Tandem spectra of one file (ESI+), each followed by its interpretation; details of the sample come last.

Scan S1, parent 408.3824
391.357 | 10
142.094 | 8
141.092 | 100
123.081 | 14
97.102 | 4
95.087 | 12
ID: Composition C26H50NO2+; not identified further. Retention 17.4 min.
Fragment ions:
- 95.087: C7H11+
- 97.102: C7H13+
- 123.081: C8H11O+
- 141.092: C8H13O2+
- 391.357: C26H47O2+ loss of NH3

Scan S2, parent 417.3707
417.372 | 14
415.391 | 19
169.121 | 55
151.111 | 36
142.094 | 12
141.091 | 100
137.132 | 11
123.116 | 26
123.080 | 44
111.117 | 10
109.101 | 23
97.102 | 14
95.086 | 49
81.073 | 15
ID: Composition C28H49O2+; not identified further. This ion alone may not settle the call. Retention 17.4 min.
Fragment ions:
- 95.086: C7H11+
- 97.102: C7H13+
- 109.101: C8H13+
- 111.117: C8H15+
- 123.080: C8H11O+
- 123.116: C9H15+
- 137.132: C10H17+
- 141.091: C8H13O2+
- 151.111: C10H15O+
- 169.121: C10H17O2+
- 417.372: C28H49O2+ (precursor)

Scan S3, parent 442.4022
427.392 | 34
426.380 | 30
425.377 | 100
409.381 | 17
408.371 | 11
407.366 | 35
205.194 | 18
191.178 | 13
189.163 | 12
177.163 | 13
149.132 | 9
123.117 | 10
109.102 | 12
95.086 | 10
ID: Likely formula C30H48O ([M+NH4]+, ion C30H52NO+). Retention 17.4 min.
Fragment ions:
- 95.086: C7H11+
- 109.102: C8H13+
- 123.117: C9H15+
- 149.132: C11H17+
- 177.163: C13H21+
- 189.163: C14H21+
- 191.178: C14H23+
- 205.194: C15H25+
- 407.366: C30H47+ loss of H2O + NH3
- 425.377: C30H49O+ loss of NH3

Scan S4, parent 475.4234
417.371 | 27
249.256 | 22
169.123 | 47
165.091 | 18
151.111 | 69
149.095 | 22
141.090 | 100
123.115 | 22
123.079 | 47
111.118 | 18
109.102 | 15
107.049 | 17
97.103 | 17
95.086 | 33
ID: Composition C30H55N2O2+; not identified further. This ion alone may not settle the call. Retention 17.4 min.
Fragment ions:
- 95.086: C7H11+
- 107.049: C7H7O+
- 109.102: C8H13+
- 111.118: C8H15+
- 123.079: C8H11O+
- 123.115: C9H15+
- 141.090: C8H13O2+
- 149.095: C10H13O+
- 151.111: C10H15O+
- 165.091: C10H13O2+
- 169.123: C10H17O2+
- 249.256: C18H33+
- 417.371: C28H49O2+ loss of C2H6N2

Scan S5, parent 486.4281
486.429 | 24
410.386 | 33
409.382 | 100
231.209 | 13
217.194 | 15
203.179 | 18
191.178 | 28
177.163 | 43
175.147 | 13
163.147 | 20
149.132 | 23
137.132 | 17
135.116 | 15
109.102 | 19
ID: Likely formula C32H52O2 ([M+NH4]+, ion C32H56NO2+). Retention 17.5 min.
Fragment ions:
- 109.102: C8H13+
- 135.116: C10H15+
- 137.132: C10H17+
- 149.132: C11H17+
- 163.147: C12H19+
- 175.147: C13H19+
- 177.163: C13H21+
- 191.178: C14H23+
- 203.179: C15H23+
- 217.194: C16H25+
- 231.209: C17H27+
- 409.382: C30H49+ loss of C2H7NO2
- 486.429: C32H56NO2+ (precursor)
Ranked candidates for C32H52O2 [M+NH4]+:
- lupeol acetate, C=C(C)C1CCC2(C)CCC3(C)C(CCC4C5(C)CCC(OC(C)=O)C(C)(C)C5CCC43C)C12 (18%)
- taraxasterol acetate, C=C1CCC2(C)CCC3(C)C(CCC4C5(C)CCC(OC(C)=O)C(C)(C)C5CCC43C)C2C1C (12%)
- Germanicol acetate, CC(=O)OC1CCC2(C)C(CCC3(C)C2CCC2C4=CC(C)(C)CCC4(C)CCC23C)C1(C)C (9%)
- other (61%)

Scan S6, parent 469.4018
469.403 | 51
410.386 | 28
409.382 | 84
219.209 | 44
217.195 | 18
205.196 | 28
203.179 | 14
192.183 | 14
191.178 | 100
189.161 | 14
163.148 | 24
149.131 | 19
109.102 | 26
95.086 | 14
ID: Composition C32H53O2+; not identified further. Class: Prenol lipids. Retention 17.5 min.
Fragment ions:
- 95.086: C7H11+
- 109.102: C8H13+
- 149.131: C11H17+
- 163.148: C12H19+
- 191.178: C14H23+
- 203.179: C15H23+
- 205.196: C15H25+
- 217.195: C16H25+
- 219.209: C16H27+
- 409.382: C30H49+ loss of C2H4O2
- 469.403: C32H53O2+ (precursor)

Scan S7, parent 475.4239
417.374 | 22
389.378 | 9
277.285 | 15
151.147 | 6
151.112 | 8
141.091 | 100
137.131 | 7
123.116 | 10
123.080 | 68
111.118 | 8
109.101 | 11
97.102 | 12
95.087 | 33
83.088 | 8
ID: Composition C30H55N2O2+; not identified further. This ion alone may not settle the call. Retention 17.5 min.
Fragment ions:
- 95.087: C7H11+
- 97.102: C7H13+
- 109.101: C8H13+
- 111.118: C8H15+
- 123.080: C8H11O+
- 123.116: C9H15+
- 137.131: C10H17+
- 141.091: C8H13O2+
- 151.112: C10H15O+
- 151.147: C11H19+
- 277.285: C20H37+
- 389.378: C27H49O+ loss of C3H6N2O
- 417.374: C28H49O2+ loss of C2H6N2

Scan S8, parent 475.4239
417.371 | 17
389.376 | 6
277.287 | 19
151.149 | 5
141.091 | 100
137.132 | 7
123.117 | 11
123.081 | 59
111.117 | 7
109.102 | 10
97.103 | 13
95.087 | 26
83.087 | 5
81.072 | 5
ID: Composition C30H55N2O2+; not identified further. This ion alone may not settle the call. Retention 17.6 min.
Fragment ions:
- 81.072: C6H9+
- 83.087: C6H11+
- 95.087: C7H11+
- 97.103: C7H13+
- 109.102: C8H13+
- 111.117: C8H15+
- 123.081: C8H11O+
- 123.117: C9H15+
- 137.132: C10H17+
- 141.091: C8H13O2+
- 151.149: C11H19+
- 277.287: C20H37+
- 389.376: C27H49O+ loss of C3H6N2O
- 417.371: C28H49O2+ loss of C2H6N2

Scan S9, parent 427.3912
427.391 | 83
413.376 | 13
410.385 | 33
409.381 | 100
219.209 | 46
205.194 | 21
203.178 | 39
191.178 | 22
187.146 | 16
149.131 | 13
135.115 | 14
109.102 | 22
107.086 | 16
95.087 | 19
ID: Composition C30H51O+; not identified further. Class: Prenol lipids. Retention 17.6 min.
Fragment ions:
- 95.087: C7H11+
- 107.086: C8H11+
- 109.102: C8H13+
- 135.115: C10H15+
- 149.131: C11H17+
- 187.146: C14H19+
- 191.178: C14H23+
- 203.178: C15H23+
- 205.194: C15H25+
- 219.209: C16H27+
- 409.381: C30H49+ loss of H2O
- 413.376: C29H49O+ loss of CH2
- 427.391: C30H51O+ (precursor)

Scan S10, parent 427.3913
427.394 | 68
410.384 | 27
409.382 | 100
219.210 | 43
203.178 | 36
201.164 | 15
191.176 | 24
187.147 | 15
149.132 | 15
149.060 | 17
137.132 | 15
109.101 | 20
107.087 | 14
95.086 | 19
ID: Composition C30H51O+; not identified further. Class: Prenol lipids. Retention 17.6 min.
Fragment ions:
- 95.086: C7H11+
- 107.087: C8H11+
- 109.101: C8H13+
- 137.132: C10H17+
- 149.132: C11H17+
- 187.147: C14H19+
- 201.164: C15H21+
- 203.178: C15H23+
- 219.210: C16H27+
- 409.382: C30H49+ loss of H2O
- 427.394: C30H51O+ (precursor)

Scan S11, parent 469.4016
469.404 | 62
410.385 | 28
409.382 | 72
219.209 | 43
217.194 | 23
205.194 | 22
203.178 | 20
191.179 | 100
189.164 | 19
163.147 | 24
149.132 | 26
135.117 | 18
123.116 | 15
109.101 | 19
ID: Composition C32H53O2+; not identified further. Retention 17.8 min.
Fragment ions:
- 109.101: C8H13+
- 123.116: C9H15+
- 135.117: C10H15+
- 149.132: C11H17+
- 163.147: C12H19+
- 189.164: C14H21+
- 191.179: C14H23+
- 203.178: C15H23+
- 205.194: C15H25+
- 217.194: C16H25+
- 219.209: C16H27+
- 409.382: C30H49+ loss of C2H4O2
- 469.404: C32H53O2+ (precursor)

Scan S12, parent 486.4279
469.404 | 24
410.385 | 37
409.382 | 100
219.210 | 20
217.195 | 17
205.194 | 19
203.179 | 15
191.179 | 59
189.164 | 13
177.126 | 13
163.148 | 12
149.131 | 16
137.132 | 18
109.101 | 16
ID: Likely formula C32H52O2 ([M+NH4]+, ion C32H56NO2+). Class: Prenol lipids. Retention 17.8 min.
Fragment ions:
- 109.101: C8H13+
- 137.132: C10H17+
- 149.131: C11H17+
- 163.148: C12H19+
- 177.126: C12H17O+
- 189.164: C14H21+
- 191.179: C14H23+
- 203.179: C15H23+
- 205.194: C15H25+
- 217.195: C16H25+
- 219.210: C16H27+
- 409.382: C30H49+ loss of C2H7NO2
- 469.404: C32H53O2+ loss of NH3
Ranked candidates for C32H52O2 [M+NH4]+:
- lupeol acetate, C=C(C)C1CCC2(C)CCC3(C)C(CCC4C5(C)CCC(OC(C)=O)C(C)(C)C5CCC43C)C12 (19%)
- taraxasterol acetate, C=C1CCC2(C)CCC3(C)C(CCC4C5(C)CCC(OC(C)=O)C(C)(C)C5CCC43C)C2C1C (12%)
- Germanicol acetate, CC(=O)OC1CCC2(C)C(CCC3(C)C2CCC2C4=CC(C)(C)CCC4(C)CCC23C)C1(C)C (9%)
- other (60%)

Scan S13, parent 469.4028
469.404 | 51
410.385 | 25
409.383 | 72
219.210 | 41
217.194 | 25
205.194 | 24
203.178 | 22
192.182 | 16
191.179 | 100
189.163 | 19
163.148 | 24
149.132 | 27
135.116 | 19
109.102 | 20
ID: Composition C32H53O2+; not identified further. Class: Prenol lipids. Retention 17.8 min.
Fragment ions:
- 109.102: C8H13+
- 135.116: C10H15+
- 149.132: C11H17+
- 163.148: C12H19+
- 189.163: C14H21+
- 191.179: C14H23+
- 203.178: C15H23+
- 205.194: C15H25+
- 217.194: C16H25+
- 219.210: C16H27+
- 409.383: C30H49+ loss of C2H4O2
- 469.404: C32H53O2+ (precursor)

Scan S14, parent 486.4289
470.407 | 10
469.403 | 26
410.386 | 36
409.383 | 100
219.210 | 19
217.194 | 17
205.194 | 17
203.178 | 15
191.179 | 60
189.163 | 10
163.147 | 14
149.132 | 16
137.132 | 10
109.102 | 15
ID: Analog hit: 6a-Acetoxy-17(21)-hopene | CC(=O)OC1CC2(C)C(CCC3C4(C)CCC(C(C)C)=C4CCC32C)C2(C)CCCC(C)(C)C12 | [M+H]+ | delta +17.0265 | +H3N. That gives C32H56NO2+. The formula is firmer than the structure. Retention 17.8 min.
Fragment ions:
- 109.102: C8H13+
- 137.132: C10H17+
- 149.132: C11H17+
- 163.147: C12H19+
- 189.163: C14H21+
- 191.179: C14H23+
- 203.178: C15H23+
- 205.194: C15H25+
- 217.194: C16H25+

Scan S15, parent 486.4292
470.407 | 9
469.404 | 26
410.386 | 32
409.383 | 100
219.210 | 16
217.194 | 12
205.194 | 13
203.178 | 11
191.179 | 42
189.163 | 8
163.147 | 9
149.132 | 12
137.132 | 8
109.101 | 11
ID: Likely formula C32H52O2 ([M+NH4]+, ion C32H56NO2+). Class: Prenol lipids. Retention 17.8 min.
Fragment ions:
- 109.101: C8H13+
- 137.132: C10H17+
- 149.132: C11H17+
- 163.147: C12H19+
- 189.163: C14H21+
- 191.179: C14H23+
- 203.178: C15H23+
- 205.194: C15H25+
- 217.194: C16H25+
- 219.210: C16H27+
- 409.383: C30H49+ loss of C2H7NO2
- 469.404: C32H53O2+ loss of NH3
Ranked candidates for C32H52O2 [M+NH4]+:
- lupeol acetate, C=C(C)C1CCC2(C)CCC3(C)C(CCC4C5(C)CCC(OC(C)=O)C(C)(C)C5CCC43C)C12 (19%)
- taraxasterol acetate, C=C1CCC2(C)CCC3(C)C(CCC4C5(C)CCC(OC(C)=O)C(C)(C)C5CCC43C)C2C1C (12%)
- Germanicol acetate, CC(=O)OC1CCC2(C)C(CCC3(C)C2CCC2C4=CC(C)(C)CCC4(C)CCC23C)C1(C)C (9%)
- other (60%)

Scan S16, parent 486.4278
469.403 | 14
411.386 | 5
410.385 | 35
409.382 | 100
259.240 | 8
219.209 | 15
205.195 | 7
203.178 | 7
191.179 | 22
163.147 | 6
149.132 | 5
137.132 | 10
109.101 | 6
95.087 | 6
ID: Likely formula C32H52O2 ([M+NH4]+, ion C32H56NO2+). Class: Prenol lipids. Retention 17.9 min.
Fragment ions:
- 95.087: C7H11+
- 109.101: C8H13+
- 137.132: C10H17+
- 149.132: C11H17+
- 163.147: C12H19+
- 191.179: C14H23+
- 203.178: C15H23+
- 205.195: C15H25+
- 219.209: C16H27+
- 259.240: C19H31+
- 409.382: C30H49+ loss of C2H7NO2
- 469.403: C32H53O2+ loss of NH3
Ranked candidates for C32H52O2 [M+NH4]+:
- lupeol acetate, C=C(C)C1CCC2(C)CCC3(C)C(CCC4C5(C)CCC(OC(C)=O)C(C)(C)C5CCC43C)C12 (19%)
- taraxasterol acetate, C=C1CCC2(C)CCC3(C)C(CCC4C5(C)CCC(OC(C)=O)C(C)(C)C5CCC43C)C2C1C (12%)
- Germanicol acetate, CC(=O)OC1CCC2(C)C(CCC3(C)C2CCC2C4=CC(C)(C)CCC4(C)CCC23C)C1(C)C (9%)
- other (60%)

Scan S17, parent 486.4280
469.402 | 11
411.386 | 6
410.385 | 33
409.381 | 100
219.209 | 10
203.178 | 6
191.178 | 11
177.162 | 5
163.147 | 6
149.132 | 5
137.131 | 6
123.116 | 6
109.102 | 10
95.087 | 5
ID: Likely formula C32H52O2 ([M+NH4]+, ion C32H56NO2+). Class: Prenol lipids. Retention 17.9 min.
Fragment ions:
- 95.087: C7H11+
- 109.102: C8H13+
- 123.116: C9H15+
- 137.131: C10H17+
- 149.132: C11H17+
- 163.147: C12H19+
- 177.162: C13H21+
- 191.178: C14H23+
- 203.178: C15H23+
- 219.209: C16H27+
- 409.381: C30H49+ loss of C2H7NO2
- 469.402: C32H53O2+ loss of NH3
Ranked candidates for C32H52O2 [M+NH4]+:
- lupeol acetate, C=C(C)C1CCC2(C)CCC3(C)C(CCC4C5(C)CCC(OC(C)=O)C(C)(C)C5CCC43C)C12 (19%)
- taraxasterol acetate, C=C1CCC2(C)CCC3(C)C(CCC4C5(C)CCC(OC(C)=O)C(C)(C)C5CCC43C)C2C1C (12%)
- Germanicol acetate, CC(=O)OC1CCC2(C)C(CCC3(C)C2CCC2C4=CC(C)(C)CCC4(C)CCC23C)C1(C)C (9%)
- other (60%)

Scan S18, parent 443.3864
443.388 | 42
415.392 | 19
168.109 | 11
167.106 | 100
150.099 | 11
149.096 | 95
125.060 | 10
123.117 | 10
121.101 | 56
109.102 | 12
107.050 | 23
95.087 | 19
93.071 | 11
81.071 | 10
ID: Composition C30H51O2+; not identified further. Retention 18.0 min.
Fragment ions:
- 81.071: C6H9+
- 93.071: C7H9+
- 95.087: C7H11+
- 107.050: C7H7O+
- 109.102: C8H13+
- 121.101: C9H13+
- 123.117: C9H15+
- 125.060: C7H9O2+
- 149.096: C10H13O+
- 167.106: C10H15O2+
- 415.392: C29H51O+ loss of CO
- 443.388: C30H51O2+ (precursor)

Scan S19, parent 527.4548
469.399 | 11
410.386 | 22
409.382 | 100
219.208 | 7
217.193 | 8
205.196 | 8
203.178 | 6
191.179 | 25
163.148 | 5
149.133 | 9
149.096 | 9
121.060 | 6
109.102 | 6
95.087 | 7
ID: Composition C34H59N2O2+; not identified further. This ion alone may not settle the call. Retention 18.0 min.
Fragment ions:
- 95.087: C7H11+
- 109.102: C8H13+
- 149.096: C10H13O+
- 149.133: C11H17+
- 163.148: C12H19+
- 191.179: C14H23+
- 203.178: C15H23+
- 205.196: C15H25+
- 219.208: C11H27N2O2+
- 469.399: C32H53O2+ loss of C2H6N2

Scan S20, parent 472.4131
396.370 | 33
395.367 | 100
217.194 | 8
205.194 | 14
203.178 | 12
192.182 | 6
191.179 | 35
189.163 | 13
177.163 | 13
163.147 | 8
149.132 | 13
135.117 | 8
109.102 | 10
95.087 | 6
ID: Likely formula C31H50O2 ([M+NH4]+, ion C31H54NO2+). Retention 18.0 min.
Fragment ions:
- 95.087: C7H11+
- 109.102: C8H13+
- 135.117: C10H15+
- 149.132: C11H17+
- 163.147: C12H19+
- 177.163: C13H21+
- 189.163: C14H21+
- 191.179: C14H23+
- 203.178: C15H23+
- 205.194: C15H25+
- 217.194: C16H25+
- 395.367: C29H47+ loss of C2H7NO2

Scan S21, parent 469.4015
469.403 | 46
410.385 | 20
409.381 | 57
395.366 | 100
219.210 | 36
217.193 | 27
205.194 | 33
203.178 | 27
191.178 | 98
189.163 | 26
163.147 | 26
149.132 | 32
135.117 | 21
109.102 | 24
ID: Composition C32H53O2+; not identified further. Class: Prenol lipids. Retention 18.1 min.
Fragment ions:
- 109.102: C8H13+
- 135.117: C10H15+
- 149.132: C11H17+
- 163.147: C12H19+
- 189.163: C14H21+
- 191.178: C14H23+
- 203.178: C15H23+
- 205.194: C15H25+
- 217.193: C16H25+
- 219.210: C16H27+
- 395.366: C29H47+ loss of C3H6O2
- 409.381: C30H49+ loss of C2H4O2
- 469.403: C32H53O2+ (precursor)

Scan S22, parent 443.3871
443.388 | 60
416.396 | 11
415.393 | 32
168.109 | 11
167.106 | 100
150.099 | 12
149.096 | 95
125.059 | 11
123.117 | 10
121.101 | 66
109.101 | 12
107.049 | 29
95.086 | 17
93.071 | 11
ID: Composition C30H51O2+; not identified further. Retention 18.1 min.
Fragment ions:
- 93.071: C7H9+
- 95.086: C7H11+
- 107.049: C7H7O+
- 109.101: C8H13+
- 121.101: C9H13+
- 123.117: C9H15+
- 125.059: C7H9O2+
- 149.096: C10H13O+
- 167.106: C10H15O2+
- 415.393: C29H51O+ loss of CO
- 443.388: C30H51O2+ (precursor)

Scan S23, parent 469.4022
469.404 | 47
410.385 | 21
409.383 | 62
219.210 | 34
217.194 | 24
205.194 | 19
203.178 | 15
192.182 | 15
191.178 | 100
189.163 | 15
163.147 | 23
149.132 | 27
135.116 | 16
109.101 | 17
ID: Composition C32H53O2+; not identified further. Retention 18.1 min.
Fragment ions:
- 109.101: C8H13+
- 135.116: C10H15+
- 149.132: C11H17+
- 163.147: C12H19+
- 189.163: C14H21+
- 191.178: C14H23+
- 203.178: C15H23+
- 205.194: C15H25+
- 217.194: C16H25+
- 219.210: C16H27+
- 409.383: C30H49+ loss of C2H4O2
- 469.404: C32H53O2+ (precursor)

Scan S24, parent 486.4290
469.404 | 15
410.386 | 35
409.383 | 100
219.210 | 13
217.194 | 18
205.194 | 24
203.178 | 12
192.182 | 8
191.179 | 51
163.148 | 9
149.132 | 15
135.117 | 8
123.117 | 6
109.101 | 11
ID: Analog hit: 6a-Acetoxy-17(21)-hopene | CC(=O)OC1CC2(C)C(CCC3C4(C)CCC(C(C)C)=C4CCC32C)C2(C)CCCC(C)(C)C12 | [M+H]+ | delta +17.0265 | +H3N. That gives C32H56NO2+. The formula is firmer than the structure. Retention 18.1 min.
Fragment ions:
- 109.101: C8H13+
- 135.117: C10H15+
- 149.132: C11H17+
- 163.148: C12H19+
- 191.179: C14H23+
- 203.178: C15H23+
- 205.194: C15H25+
- 217.194: C16H25+

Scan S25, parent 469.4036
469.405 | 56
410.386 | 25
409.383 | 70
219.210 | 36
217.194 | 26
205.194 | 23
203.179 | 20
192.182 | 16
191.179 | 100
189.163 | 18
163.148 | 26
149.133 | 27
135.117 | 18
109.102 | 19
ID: Composition C32H53O2+; not identified further. Class: Prenol lipids. Retention 18.2 min.
Fragment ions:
- 109.102: C8H13+
- 135.117: C10H15+
- 149.133: C11H17+
- 163.148: C12H19+
- 189.163: C14H21+
- 191.179: C14H23+
- 203.179: C15H23+
- 205.194: C15H25+
- 217.194: C16H25+
- 219.210: C16H27+
- 409.383: C30H49+ loss of C2H4O2
- 469.405: C32H53O2+ (precursor)

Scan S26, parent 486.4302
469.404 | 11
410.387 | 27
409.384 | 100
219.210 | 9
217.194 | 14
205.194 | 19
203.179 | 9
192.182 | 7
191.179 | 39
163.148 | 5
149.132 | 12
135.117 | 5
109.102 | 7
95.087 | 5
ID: Likely formula C32H52O2 ([M+NH4]+, ion C32H56NO2+). Class: Prenol lipids. Retention 18.2 min.
Fragment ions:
- 95.087: C7H11+
- 109.102: C8H13+
- 135.117: C10H15+
- 149.132: C11H17+
- 163.148: C12H19+
- 191.179: C14H23+
- 203.179: C15H23+
- 205.194: C15H25+
- 217.194: C16H25+
- 219.210: C16H27+
- 409.384: C30H49+ loss of C2H7NO2
- 469.404: C32H53O2+ loss of NH3
Ranked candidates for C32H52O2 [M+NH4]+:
- lupeol acetate, C=C(C)C1CCC2(C)CCC3(C)C(CCC4C5(C)CCC(OC(C)=O)C(C)(C)C5CCC43C)C12 (19%)
- taraxasterol acetate, C=C1CCC2(C)CCC3(C)C(CCC4C5(C)CCC(OC(C)=O)C(C)(C)C5CCC43C)C2C1C (12%)
- Germanicol acetate, CC(=O)OC1CCC2(C)C(CCC3(C)C2CCC2C4=CC(C)(C)CCC4(C)CCC23C)C1(C)C (9%)
- other (60%)

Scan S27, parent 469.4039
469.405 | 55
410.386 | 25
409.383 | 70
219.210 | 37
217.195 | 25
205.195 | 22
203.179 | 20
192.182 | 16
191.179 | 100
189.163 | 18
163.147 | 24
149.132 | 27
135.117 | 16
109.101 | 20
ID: Composition C32H53O2+; not identified further. Class: Prenol lipids. Retention 18.2 min.
Fragment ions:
- 109.101: C8H13+
- 135.117: C10H15+
- 149.132: C11H17+
- 163.147: C12H19+
- 189.163: C14H21+
- 191.179: C14H23+
- 203.179: C15H23+
- 205.195: C15H25+
- 217.195: C16H25+
- 219.210: C16H27+
- 409.383: C30H49+ loss of C2H4O2
- 469.405: C32H53O2+ (precursor)

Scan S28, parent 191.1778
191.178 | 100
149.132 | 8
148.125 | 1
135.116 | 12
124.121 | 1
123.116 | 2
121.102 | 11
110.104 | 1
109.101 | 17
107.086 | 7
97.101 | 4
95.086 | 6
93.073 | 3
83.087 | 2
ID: Composition C14H23+; not identified further. Retention 18.2 min.
Fragment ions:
- 95.086: C7H11+ loss of C7H12
- 97.101: C7H13+ loss of C7H10
- 107.086: C8H11+ loss of C6H12
- 109.101: C8H13+ loss of C6H10
- 121.102: C9H13+ loss of C5H10
- 123.116: C9H15+ loss of C5H8
- 135.116: C10H15+ loss of C4H8
- 149.132: C11H17+ loss of C3H6
- 191.178: C14H23+ (precursor)

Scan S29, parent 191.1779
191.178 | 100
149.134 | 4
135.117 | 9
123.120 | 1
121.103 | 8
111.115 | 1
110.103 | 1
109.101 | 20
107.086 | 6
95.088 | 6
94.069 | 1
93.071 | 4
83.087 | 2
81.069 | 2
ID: Composition C14H23+; not identified further. Retention 18.2 min.
Fragment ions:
- 81.069: C6H9+
- 83.087: C6H11+
- 93.071: C7H9+ loss of C7H14
- 107.086: C8H11+ loss of C6H12
- 109.101: C8H13+ loss of C6H10
- 111.115: C8H15+ loss of C6H8
- 121.103: C9H13+ loss of C5H10
- 135.117: C10H15+ loss of C4H8
- 149.134: C11H17+ loss of C3H6
- 191.178: C14H23+ (precursor)

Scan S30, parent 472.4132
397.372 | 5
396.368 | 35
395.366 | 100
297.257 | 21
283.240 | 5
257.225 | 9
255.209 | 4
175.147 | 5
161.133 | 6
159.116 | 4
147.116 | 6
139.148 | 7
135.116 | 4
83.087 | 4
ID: Likely formula C31H50O2 ([M+NH4]+, ion C31H54NO2+). Retention 18.4 min.
Fragment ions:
- 135.116: C10H15+
- 139.148: C10H19+
- 147.116: C11H15+
- 159.116: C12H15+
- 161.133: C12H17+
- 175.147: C13H19+
- 255.209: C19H27+
- 257.225: C19H29+
- 283.240: C21H31+
- 297.257: C22H33+
- 395.366: C29H47+ loss of C2H7NO2

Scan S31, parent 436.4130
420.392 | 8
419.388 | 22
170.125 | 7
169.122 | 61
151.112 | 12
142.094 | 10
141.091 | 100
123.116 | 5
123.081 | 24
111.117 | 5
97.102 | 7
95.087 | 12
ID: Composition C28H54NO2+; not identified further. Retention 18.4 min.
Fragment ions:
- 95.087: C7H11+
- 97.102: C7H13+
- 111.117: C8H15+
- 123.081: C8H11O+
- 123.116: C9H15+
- 141.091: C8H13O2+
- 151.112: C10H15O+
- 169.122: C10H17O2+
- 419.388: C28H51O2+ loss of NH3

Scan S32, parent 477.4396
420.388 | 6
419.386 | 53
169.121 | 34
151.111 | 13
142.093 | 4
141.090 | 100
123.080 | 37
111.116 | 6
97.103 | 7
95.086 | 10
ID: Composition C30H57N2O2+; not identified further. This ion alone may not settle the call. Retention 18.4 min.
Fragment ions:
- 95.086: C7H11+
- 97.103: C7H13+
- 111.116: C8H15+
- 123.080: C8H11O+
- 141.090: C8H13O2+
- 151.111: C10H15O+
- 169.121: C10H17O2+
- 419.386: C28H51O2+ loss of C2H6N2

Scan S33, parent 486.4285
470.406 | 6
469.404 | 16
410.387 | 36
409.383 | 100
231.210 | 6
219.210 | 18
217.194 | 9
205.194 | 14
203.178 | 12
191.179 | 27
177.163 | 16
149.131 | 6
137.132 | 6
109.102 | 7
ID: Likely formula C32H52O2 ([M+NH4]+, ion C32H56NO2+). Class: Prenol lipids. Retention 18.4 min.
Fragment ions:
- 109.102: C8H13+
- 137.132: C10H17+
- 149.131: C11H17+
- 177.163: C13H21+
- 191.179: C14H23+
- 203.178: C15H23+
- 205.194: C15H25+
- 217.194: C16H25+
- 219.210: C16H27+
- 231.210: C17H27+
- 409.383: C30H49+ loss of C2H7NO2
- 469.404: C32H53O2+ loss of NH3
Ranked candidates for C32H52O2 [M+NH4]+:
- lupeol acetate, C=C(C)C1CCC2(C)CCC3(C)C(CCC4C5(C)CCC(OC(C)=O)C(C)(C)C5CCC43C)C12 (19%)
- taraxasterol acetate, C=C1CCC2(C)CCC3(C)C(CCC4C5(C)CCC(OC(C)=O)C(C)(C)C5CCC43C)C2C1C (12%)
- Germanicol acetate, CC(=O)OC1CCC2(C)C(CCC3(C)C2CCC2C4=CC(C)(C)CCC4(C)CCC23C)C1(C)C (9%)
- other (60%)

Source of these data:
Organism or sample type: Euphorbia milii
Instrument: Maxis II q-TOF
Preparation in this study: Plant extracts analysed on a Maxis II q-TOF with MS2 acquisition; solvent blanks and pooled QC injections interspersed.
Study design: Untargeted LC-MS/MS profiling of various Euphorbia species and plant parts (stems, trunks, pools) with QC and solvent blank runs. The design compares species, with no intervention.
Run details: material: stem
Project: Various plant parts
Accession: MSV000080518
